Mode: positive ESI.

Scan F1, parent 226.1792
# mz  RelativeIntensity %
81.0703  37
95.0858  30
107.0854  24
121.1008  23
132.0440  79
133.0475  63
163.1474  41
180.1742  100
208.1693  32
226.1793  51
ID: Ion formula C13H24NO2+; adduct and structure open. (p = 0.93). It comes off at 506 s.
Fragment ions: 81.0703 = C6H9+ | 95.0858 = C7H11+ | 107.0854 = C8H11+ | 121.1008 = C9H13+ | 163.1474 = C12H19+ loss of CH5NO2 | 180.1742 = C12H22N+ loss of CH2O2 | 208.1693 = C13H22NO+ loss of H2O | 226.1793 = C13H24NO2+ precursor

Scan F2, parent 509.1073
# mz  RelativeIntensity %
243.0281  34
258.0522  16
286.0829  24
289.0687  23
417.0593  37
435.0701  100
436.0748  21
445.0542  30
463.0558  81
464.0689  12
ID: Unassigned. It comes off at 489 s.

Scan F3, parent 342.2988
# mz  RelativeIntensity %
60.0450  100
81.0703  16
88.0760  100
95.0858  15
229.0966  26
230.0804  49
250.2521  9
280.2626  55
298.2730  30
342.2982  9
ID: Tentative composition C20H40NO3+. (p = 0.81). It comes off at 494 s.
Fragment ions: 60.0450 = C2H6NO+ | 81.0703 = C6H9+ | 88.0760 = C4H10NO+ | 95.0858 = C7H11+ | 250.2521 = C17H32N+ loss of C3H8O3 | 280.2626 = C18H34NO+ loss of C2H6O2 | 298.2730 = C18H36NO2+ loss of C2H4O | 342.2982 = C20H40NO3+ precursor

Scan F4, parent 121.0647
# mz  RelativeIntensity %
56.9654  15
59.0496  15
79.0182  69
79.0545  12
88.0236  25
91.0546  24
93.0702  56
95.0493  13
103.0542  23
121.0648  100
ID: Ion formula C8H9O+; adduct and structure open. (p = 1.00). It comes off at 488 s.
Fragment ions: 79.0182 = C5H3O+ loss of C3H6 | 79.0545 = C6H7+ loss of C2H2O | 91.0546 = C7H7+ loss of CH2O | 93.0702 = C7H9+ loss of CO | 95.0493 = C6H7O+ loss of C2H2 | 103.0542 = C8H7+ loss of H2O | 121.0648 = C8H9O+ precursor

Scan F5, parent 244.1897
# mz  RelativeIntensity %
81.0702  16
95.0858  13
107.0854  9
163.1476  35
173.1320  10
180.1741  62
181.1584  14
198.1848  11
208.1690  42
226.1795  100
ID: Ion C13H26NO3+, likely [M+H]+ of C13H25NO3; structure open. Likely class: Fatty Acyls. (p = 0.98). It comes off at 506 s.
Fragment ions: 81.0702 = C6H9+ | 95.0858 = C7H11+ | 107.0854 = C8H11+ | 163.1476 = C12H19+ loss of CH7NO3 | 173.1320 = C13H17+ loss of H9NO3 | 180.1741 = C12H22N+ loss of CH2O2 + H2O | 181.1584 = C12H21O+ loss of CH5NO2 | 198.1848 = C12H24NO+ loss of CH2O2 | 208.1690 = C13H22NO+ loss of 2 H2O | 226.1795 = C13H24NO2+ loss of H2O
Possible structures for C13H25NO3 [M+H]+ (probability): 13-amino-13-oxotridecanoic acid, NC(=O)CCCCCCCCCCCC(=O)O (in silico), p=0.21 | other, p=0.79

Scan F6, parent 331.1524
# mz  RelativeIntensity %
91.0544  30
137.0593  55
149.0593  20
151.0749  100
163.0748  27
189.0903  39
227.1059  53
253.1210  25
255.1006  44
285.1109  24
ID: Ion C19H23O5+, likely [M+H]+ of C19H22O5; structure open. (p = 0.93). It comes off at 484 s.
Fragment ions: 91.0544 = C7H7+ | 137.0593 = C8H9O2+ | 149.0593 = C9H9O2+ | 151.0749 = C9H11O2+ | 163.0748 = C10H11O2+ | 189.0903 = C12H13O2+ | 227.1059 = C15H15O2+ | 253.1210 = C17H17O2+ loss of C2H6O3 | 255.1006 = C16H15O3+ loss of C3H8O2 | 285.1109 = C17H17O4+ loss of C2H6O

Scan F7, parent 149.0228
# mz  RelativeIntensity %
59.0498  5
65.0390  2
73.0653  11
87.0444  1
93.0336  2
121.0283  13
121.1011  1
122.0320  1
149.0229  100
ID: Ion formula C8H5O3+; adduct and structure open. (p = 1.00). It comes off at 507 s.
Fragment ions: 65.0390 = C5H5+ loss of C3O3 | 93.0336 = C6H5O+ loss of C2O2 | 121.0283 = C7H5O2+ loss of CO | 149.0229 = C8H5O3+ precursor

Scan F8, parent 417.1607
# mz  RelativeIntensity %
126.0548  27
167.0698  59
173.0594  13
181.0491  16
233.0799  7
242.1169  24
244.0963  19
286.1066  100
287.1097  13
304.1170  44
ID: Unassigned. It comes off at 482 s.

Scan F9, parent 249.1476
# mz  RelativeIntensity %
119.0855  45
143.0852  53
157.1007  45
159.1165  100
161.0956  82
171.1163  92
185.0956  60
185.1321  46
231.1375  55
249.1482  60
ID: Ion formula C15H21O3+; adduct and structure open. (p = 1.00). It comes off at 477 s.
Fragment ions: 119.0855 = C9H11+ | 143.0852 = C11H11+ | 157.1007 = C12H13+ loss of C3H8O3 | 159.1165 = C12H15+ loss of C3H6O3 | 161.0956 = C11H13O+ loss of C4H8O2 | 171.1163 = C13H15+ loss of C2H6O3 | 185.0956 = C13H13O+ loss of C2H8O2 | 185.1321 = C14H17+ loss of CH2O2 + H2O | 231.1375 = C15H19O2+ loss of H2O | 249.1482 = C15H21O3+ precursor

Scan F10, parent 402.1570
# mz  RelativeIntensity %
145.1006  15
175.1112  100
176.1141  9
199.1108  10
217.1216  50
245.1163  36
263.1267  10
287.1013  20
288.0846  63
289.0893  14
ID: Unknown. It comes off at 513 s.

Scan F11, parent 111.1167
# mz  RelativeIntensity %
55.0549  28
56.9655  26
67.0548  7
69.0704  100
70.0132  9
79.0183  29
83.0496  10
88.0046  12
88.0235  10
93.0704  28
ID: Ion formula C8H15+; adduct and structure open. (p = 1.00). It comes off at 508 s.
Fragment ions: 55.0549 = C4H7+ loss of C4H8 | 67.0548 = C5H7+ loss of C3H8 | 69.0704 = C5H9+ loss of C3H6

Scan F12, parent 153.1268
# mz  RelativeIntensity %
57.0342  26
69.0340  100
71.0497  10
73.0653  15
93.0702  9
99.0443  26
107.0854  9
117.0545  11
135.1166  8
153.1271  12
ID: Ion formula C10H17O+; adduct and structure open. (p = 1.00). It comes off at 498 s.
Fragment ions: 57.0342 = C3H5O+ loss of C7H12 | 69.0340 = C4H5O+ loss of C6H12 | 71.0497 = C4H7O+ loss of C6H10 | 73.0653 = C4H9O+ loss of C6H8 | 93.0702 = C7H9+ loss of C3H8O | 107.0854 = C8H11+ loss of C2H6O | 135.1166 = C10H15+ loss of H2O | 153.1271 = C10H17O+ precursor

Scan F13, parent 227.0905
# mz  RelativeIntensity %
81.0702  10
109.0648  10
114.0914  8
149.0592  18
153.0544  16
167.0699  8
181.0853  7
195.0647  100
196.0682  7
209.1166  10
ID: Ion C11H15O5+, likely [M+H]+ of C11H14O5; structure open. (p = 0.99). It comes off at 487 s.
Fragment ions: 81.0702 = C6H9+ | 109.0648 = C7H9O+ | 149.0592 = C9H9O2+ loss of C2H6O3 | 153.0544 = C8H9O3+ loss of C3H6O2 | 167.0699 = C9H11O3+ loss of C2H4O2 | 181.0853 = C10H13O3+ loss of CH2O2 | 195.0647 = C10H11O4+ loss of CH4O

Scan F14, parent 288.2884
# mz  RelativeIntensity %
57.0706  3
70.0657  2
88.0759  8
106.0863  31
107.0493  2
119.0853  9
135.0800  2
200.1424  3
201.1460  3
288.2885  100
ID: Ion formula C17H38NO2+; adduct and structure open. (p = 0.95). It comes off at 481 s.
Fragment ions: 57.0706 = C4H9+ | 70.0657 = C4H8N+ | 88.0759 = C4H10NO+ | 106.0863 = C4H12NO2+ | 288.2885 = C17H38NO2+ precursor

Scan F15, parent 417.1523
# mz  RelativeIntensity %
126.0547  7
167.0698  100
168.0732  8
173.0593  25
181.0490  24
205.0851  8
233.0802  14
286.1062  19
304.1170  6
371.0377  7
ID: Ion formula C22H25O8+; adduct and structure open. (p = 0.99). It comes off at 478 s.
Fragment ions: 167.0698 = C9H11O3+ | 173.0593 = C11H9O2+ | 181.0490 = C9H9O4+ | 205.0851 = C12H13O3+ | 233.0802 = C13H13O4+
Possible structures for C22H26O9 [M+H-H2O]+ (probability): Ciwujiatone, COc1cc(C(=O)C2COC(c3cc(OC)c(O)c(OC)c3)C2CO)cc(OC)c1O, p=0.34 | other, p=0.66

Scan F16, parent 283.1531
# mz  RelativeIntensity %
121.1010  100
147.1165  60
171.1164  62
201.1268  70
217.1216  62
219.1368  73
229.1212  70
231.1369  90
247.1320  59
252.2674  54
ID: Ion C15H23O5+, likely [M+H]+ of C15H22O5; structure open. (p = 0.95). It comes off at 499 s.
Fragment ions: 121.1010 = C9H13+ | 147.1165 = C11H15+ | 171.1164 = C13H15+ | 201.1268 = C14H17O+ loss of CH6O4 | 217.1216 = C14H17O2+ loss of CH6O3 | 219.1368 = C14H19O2+ loss of CH2O2 + H2O | 229.1212 = C15H17O2+ loss of 3 H2O | 247.1320 = C15H19O3+ loss of 2 H2O

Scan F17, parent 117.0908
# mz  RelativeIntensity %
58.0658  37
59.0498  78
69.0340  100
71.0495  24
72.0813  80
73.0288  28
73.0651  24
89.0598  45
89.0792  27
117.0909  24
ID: Ion formula C6H13O2+; adduct and structure open. (p = 0.97). It comes off at 512 s.
Fragment ions: 59.0498 = C3H7O+ loss of C3H6O | 69.0340 = C4H5O+ loss of C2H8O | 71.0495 = C4H7O+ loss of C2H6O | 73.0288 = C3H5O2+ loss of C3H8 | 73.0651 = C4H9O+ loss of C2H4O | 89.0598 = C4H9O2+ loss of C2H4 | 117.0909 = C6H13O2+ precursor

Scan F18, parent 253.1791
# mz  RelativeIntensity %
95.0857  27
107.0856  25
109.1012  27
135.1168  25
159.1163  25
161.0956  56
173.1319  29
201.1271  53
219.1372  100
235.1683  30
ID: Ion C15H25O3+, likely [M+H]+ of C15H24O3; structure open. (p = 0.96). It comes off at 509 s.
Fragment ions: 95.0857 = C7H11+ | 107.0856 = C8H11+ | 109.1012 = C8H13+ | 135.1168 = C10H15+ | 159.1163 = C12H15+ loss of C3H10O3 | 173.1319 = C13H17+ loss of C2H8O3 | 201.1271 = C14H17O+ loss of CH8O2 | 219.1372 = C14H19O2+ loss of CH6O | 235.1683 = C15H23O2+ loss of H2O

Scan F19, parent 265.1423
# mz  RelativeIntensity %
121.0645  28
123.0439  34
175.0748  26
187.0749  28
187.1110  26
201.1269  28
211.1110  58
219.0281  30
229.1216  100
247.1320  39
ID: Ion formula C15H21O4+; adduct and structure open. (p = 0.99). It comes off at 489 s.
Fragment ions: 121.0645 = C8H9O+ | 123.0439 = C7H7O2+ | 175.0748 = C11H11O2+ loss of C4H10O2 | 187.0749 = C12H11O2+ loss of C3H10O2 | 187.1110 = C13H15O+ loss of C2H6O3 | 201.1269 = C14H17O+ loss of CH2O2 + H2O | 211.1110 = C15H15O+ loss of 3 H2O | 229.1216 = C15H17O2+ loss of 2 H2O | 247.1320 = C15H19O3+ loss of H2O

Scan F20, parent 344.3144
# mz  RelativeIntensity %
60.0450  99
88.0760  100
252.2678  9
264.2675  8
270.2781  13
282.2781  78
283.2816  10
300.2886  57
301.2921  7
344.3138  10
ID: Ion C20H42NO3+, likely [M+H]+ of C20H41NO3; structure open. (p = 0.70). It comes off at 499 s.
Fragment ions: 60.0450 = C2H6NO+ | 88.0760 = C4H10NO+ | 252.2678 = C17H34N+ loss of C3H8O3 | 264.2675 = C18H34N+ loss of C2H8O3 | 270.2781 = C17H36NO+ loss of C3H6O2 | 282.2781 = C18H36NO+ loss of C2H6O2 | 300.2886 = C18H38NO2+ loss of C2H4O | 344.3138 = C20H42NO3+ precursor
Possible structures for C20H41NO3 [M+H]+ (probability): 4-(hydroxymethyl)-2-methyl-6-tetradecyl-1,3-oxazinan-5-ol, CCCCCCCCCCCCCCC1OC(C)NC(CO)C1O, p=0.39 | other, p=0.61

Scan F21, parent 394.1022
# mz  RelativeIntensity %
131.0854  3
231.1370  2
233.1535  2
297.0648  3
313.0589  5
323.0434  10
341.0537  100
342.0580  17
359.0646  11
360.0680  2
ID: Unknown. It comes off at 513 s.

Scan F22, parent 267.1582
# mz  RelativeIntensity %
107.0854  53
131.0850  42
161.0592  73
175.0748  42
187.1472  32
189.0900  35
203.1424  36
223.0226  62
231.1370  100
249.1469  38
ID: Ion C15H23O4+, likely [M+H]+ of C15H22O4; structure open. (p = 0.95). It comes off at 511 s.
Fragment ions: 107.0854 = C8H11+ | 131.0850 = C10H11+ | 187.1472 = C14H19+ loss of CH4O4 | 189.0900 = C12H13O2+ loss of C3H10O2 | 203.1424 = C14H19O+ loss of CH2O2 + H2O | 231.1370 = C15H19O2+ loss of 2 H2O

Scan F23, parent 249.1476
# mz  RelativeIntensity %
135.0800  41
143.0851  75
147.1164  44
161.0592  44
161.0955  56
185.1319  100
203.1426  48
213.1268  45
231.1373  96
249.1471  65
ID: Ion formula C15H21O3+; adduct and structure open. Likely class: Prenol lipids. May be an in-source fragment. (p = 1.00). It comes off at 505 s.
Fragment ions: 135.0800 = C9H11O+ | 143.0851 = C11H11+ | 147.1164 = C11H15+ | 161.0592 = C10H9O2+ loss of C5H12O | 161.0955 = C11H13O+ loss of C4H8O2 | 185.1319 = C14H17+ loss of CH2O2 + H2O | 203.1426 = C14H19O+ loss of CH2O2 | 213.1268 = C15H17O+ loss of 2 H2O | 231.1373 = C15H19O2+ loss of H2O | 249.1471 = C15H21O3+ precursor

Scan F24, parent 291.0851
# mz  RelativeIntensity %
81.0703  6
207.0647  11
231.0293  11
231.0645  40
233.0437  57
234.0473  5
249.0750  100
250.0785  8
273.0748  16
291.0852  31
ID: C15H14O6, seen as [M+H]+. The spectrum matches Fonsecin, COc1cc(O)cc2cc3c(c(O)c12)C(=O)CC(C)(O)O3 (MSI level 2). No standard was run, so an isomer is possible. Belongs to Naphthopyrans. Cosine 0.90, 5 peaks. It comes off at 498 s.
Fragment ions: 207.0647 = C11H11O4+ loss of C4H4O2 | 231.0645 = C13H11O4+ loss of C2H4O2 | 233.0437 = C12H9O5+ loss of C3H6O | 249.0750 = C13H13O5+ loss of C2H2O | 273.0748 = C15H13O5+ loss of H2O | 291.0852 = C15H15O6+ precursor

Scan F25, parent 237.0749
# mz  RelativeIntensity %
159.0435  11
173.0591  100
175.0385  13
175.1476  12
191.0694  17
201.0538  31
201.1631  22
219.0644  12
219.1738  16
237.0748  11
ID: Ion C12H13O5+, likely [M+H]+ of C12H12O5; structure open. (p = 0.85). It comes off at 503 s.
Fragment ions: 159.0435 = C10H7O2+ loss of C2H6O3 | 173.0591 = C11H9O2+ loss of CH2O2 + H2O | 175.0385 = C10H7O3+ loss of C2H6O2 | 191.0694 = C11H11O3+ loss of CH2O2 | 201.0538 = C12H9O3+ loss of 2 H2O | 219.0644 = C12H11O4+ loss of H2O | 237.0748 = C12H13O5+ precursor

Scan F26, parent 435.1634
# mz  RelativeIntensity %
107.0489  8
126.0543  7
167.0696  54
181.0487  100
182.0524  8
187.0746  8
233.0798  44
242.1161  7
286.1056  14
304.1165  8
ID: Ion C22H27O9+, likely [M+H]+ of C22H26O9; structure open. (p = 0.95). It comes off at 479 s.
Fragment ions: 107.0489 = C7H7O+ | 167.0696 = C9H11O3+ | 181.0487 = C9H9O4+ | 187.0746 = C12H11O2+ | 233.0798 = C13H13O4+ | 286.1056 = C13H18O7+•
Possible structures for C22H26O9 [M+H]+ (probability): Ciwujiatone, COc1cc(C(=O)C2COC(c3cc(OC)c(O)c(OC)c3)C2CO)cc(OC)c1O, p=0.45 | COc1cc(C2OCC3C2COC3(O)c2cc(OC)c(O)c(OC)c2)cc(OC)c1O (in silico), p=0.03 | other, p=0.52

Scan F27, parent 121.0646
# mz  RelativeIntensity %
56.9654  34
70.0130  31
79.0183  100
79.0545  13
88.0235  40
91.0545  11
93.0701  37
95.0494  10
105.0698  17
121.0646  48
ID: Ion formula C8H9O+; adduct and structure open. (p = 0.97). It comes off at 509 s.
Fragment ions: 79.0183 = C5H3O+ loss of C3H6 | 79.0545 = C6H7+ loss of C2H2O | 91.0545 = C7H7+ loss of CH2O | 93.0701 = C7H9+ loss of CO | 95.0494 = C6H7O+ loss of C2H2 | 121.0646 = C8H9O+ precursor

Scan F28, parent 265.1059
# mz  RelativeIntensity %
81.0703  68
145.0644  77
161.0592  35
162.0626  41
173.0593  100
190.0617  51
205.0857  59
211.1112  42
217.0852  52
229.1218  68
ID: Ion C14H17O5+, likely [M+H]+ of C14H16O5; structure open. (p = 0.96). It comes off at 493 s.
Fragment ions: 81.0703 = C6H9+ | 145.0644 = C10H9O+ | 161.0592 = C10H9O2+ | 173.0593 = C11H9O2+ loss of C3H8O3 | 190.0617 = C11H10O3+• | 205.0857 = C12H13O3+ loss of C2H4O2 | 217.0852 = C13H13O3+ loss of CH4O2

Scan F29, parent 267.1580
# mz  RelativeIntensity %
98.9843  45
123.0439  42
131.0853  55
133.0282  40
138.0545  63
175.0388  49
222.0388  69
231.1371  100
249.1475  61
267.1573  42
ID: Ion formula C15H23O4+; adduct and structure open. (p = 1.00). It comes off at 484 s.
Fragment ions: 123.0439 = C7H7O2+ | 131.0853 = C10H11+ | 133.0282 = C8H5O2+ | 231.1371 = C15H19O2+ loss of 2 H2O | 249.1475 = C15H21O3+ loss of H2O | 267.1573 = C15H23O4+ precursor

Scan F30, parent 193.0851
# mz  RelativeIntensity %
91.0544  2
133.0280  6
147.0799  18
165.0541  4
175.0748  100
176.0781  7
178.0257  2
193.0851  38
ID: Ion C11H13O3+, likely [M+H]+ of C11H12O3; structure open. (p = 0.98). It comes off at 489 s.
Fragment ions: 133.0280 = C8H5O2+ loss of C3H8O | 147.0799 = C10H11O+ loss of CH2O2 | 175.0748 = C11H11O2+ loss of H2O | 193.0851 = C11H13O3+ precursor
Possible structures for C11H12O3 [M+H]+ (probability): 5-Methylmellein, Cc1ccc(O)c2c1CC(C)OC2=O, p=0.13 | 8-methoxy-3-methyl-3,4-dihydro-1H-2-benzopyran-1-one, COc1cccc2c1C(=O)OC(C)C2, p=0.13 | 8-hydroxy-3,7-dimethyl-3,4-dihydroisochromen-1-one, Cc1ccc2c(c1O)C(=O)OC(C)C2, p=0.05 | 8-hydroxy-3,6-dimethyl-3,4-dihydroisochromen-1-one, Cc1cc(O)c2c(c1)CC(C)OC2=O, p=0.05 | other, p=0.64

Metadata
The study covers: Bacteria, Fungi
Instrument: Q Exactive Plus
Preparation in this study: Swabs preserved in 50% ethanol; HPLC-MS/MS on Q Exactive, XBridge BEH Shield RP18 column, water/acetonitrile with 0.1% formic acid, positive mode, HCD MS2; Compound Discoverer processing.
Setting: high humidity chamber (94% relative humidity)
Material: building material coupon swab
Dataset: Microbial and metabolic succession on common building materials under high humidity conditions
